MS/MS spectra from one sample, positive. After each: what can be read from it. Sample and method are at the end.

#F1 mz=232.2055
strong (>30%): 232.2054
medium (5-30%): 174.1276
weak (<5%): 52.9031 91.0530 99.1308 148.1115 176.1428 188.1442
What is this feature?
The ion is C16H26N+. Confidence 1.00. Elutes at 9.4 min.
Fragment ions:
- m/z 148.1115 C10H14N+ (loss of C6H12)
- m/z 174.1276 C12H16N+ (loss of C4H10)
- m/z 176.1428 C12H18N+ (loss of C4H8)
- m/z 232.2054 C16H26N+ precursor

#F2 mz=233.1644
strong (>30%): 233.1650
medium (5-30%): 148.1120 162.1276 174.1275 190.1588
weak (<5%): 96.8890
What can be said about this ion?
The ion is C14H21N2O+. Confidence 0.99. Elutes at 9.4 min.
Fragment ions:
- m/z 148.1120 C10H14N+ (loss of C4H7NO)
- m/z 162.1276 C11H16N+ (loss of C3H5NO)
- m/z 174.1275 C12H16N+ (loss of C2H5NO)
- m/z 190.1588 C13H20N+ (loss of HNCO)
- m/z 233.1650 C14H21N2O+ precursor

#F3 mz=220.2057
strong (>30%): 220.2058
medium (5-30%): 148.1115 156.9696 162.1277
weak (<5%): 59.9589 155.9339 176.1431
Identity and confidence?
The ion is C15H26N+. Confidence 1.00. Elutes at 9.5 min.
Fragment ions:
- m/z 148.1115 C10H14N+ (loss of C5H12)
- m/z 162.1277 C11H16N+ (loss of C4H10)
- m/z 176.1431 C12H18N+ (loss of C3H8)
- m/z 220.2058 C15H26N+ precursor

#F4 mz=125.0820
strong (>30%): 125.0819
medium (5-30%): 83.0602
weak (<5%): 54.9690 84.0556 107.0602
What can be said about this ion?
The ion is C5H9N4+. Confidence 1.00. Elutes at 10.7 min.
Fragment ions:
- m/z 83.0602 C4H7N2+ (loss of CH2N2)
- m/z 84.0556 C3H6N3+ (loss of C2H3N)
- m/z 125.0819 C5H9N4+ precursor

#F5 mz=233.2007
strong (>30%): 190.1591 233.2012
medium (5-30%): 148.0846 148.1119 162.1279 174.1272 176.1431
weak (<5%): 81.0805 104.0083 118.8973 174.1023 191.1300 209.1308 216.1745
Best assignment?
C15H25N2+; most likely C15H24N2 as [M+H]+. No structure assigned. Confidence 0.85. Elutes at 11.8 min.
Fragment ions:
- m/z 148.1119 C10H14N+ (loss of C5H11N)
- m/z 162.1279 C11H16N+ (loss of C4H9N)
- m/z 174.1272 C12H16N+ (loss of C3H9N)
- m/z 176.1431 C12H18N+ (loss of C3H7N)
- m/z 190.1591 C13H20N+ (loss of C2H5N)
- m/z 216.1745 C15H22N+ (loss of NH3)
- m/z 233.2012 C15H25N2+ precursor

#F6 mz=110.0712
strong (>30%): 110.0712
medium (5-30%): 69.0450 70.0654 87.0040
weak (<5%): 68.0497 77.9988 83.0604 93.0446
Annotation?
The ion is C5H8N3+. Confidence 1.00. Elutes at 11.8 min.
Fragment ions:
- m/z 68.0497 C4H6N+ (loss of CH2N2)
- m/z 69.0450 C3H5N2+ (loss of C2H3N)
- m/z 70.0654 C4H8N+ (loss of CN2)
- m/z 83.0604 C4H7N2+ (loss of HCN)
- m/z 93.0446 C5H5N2+ (loss of NH3)
- m/z 110.0712 C5H8N3+ precursor

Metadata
Source: Rattus norvegicus
Instrument: Q Exactive
Study design: Rat cecum samples from two sites (MI and NY) were profiled by untargeted metabolomics as part of a study mapping gene-microbiome interactions and their effect on the microbiome and metabolome. Samples are run in plates together with blanks, washes and standard mixes.
Run details: method: C18 reverse phase, positive mode, Q Exactive; material: cecum; extract: 50% MeOH; setting: site NY
Dataset: CMI - SEED - Cecum Metabolomics
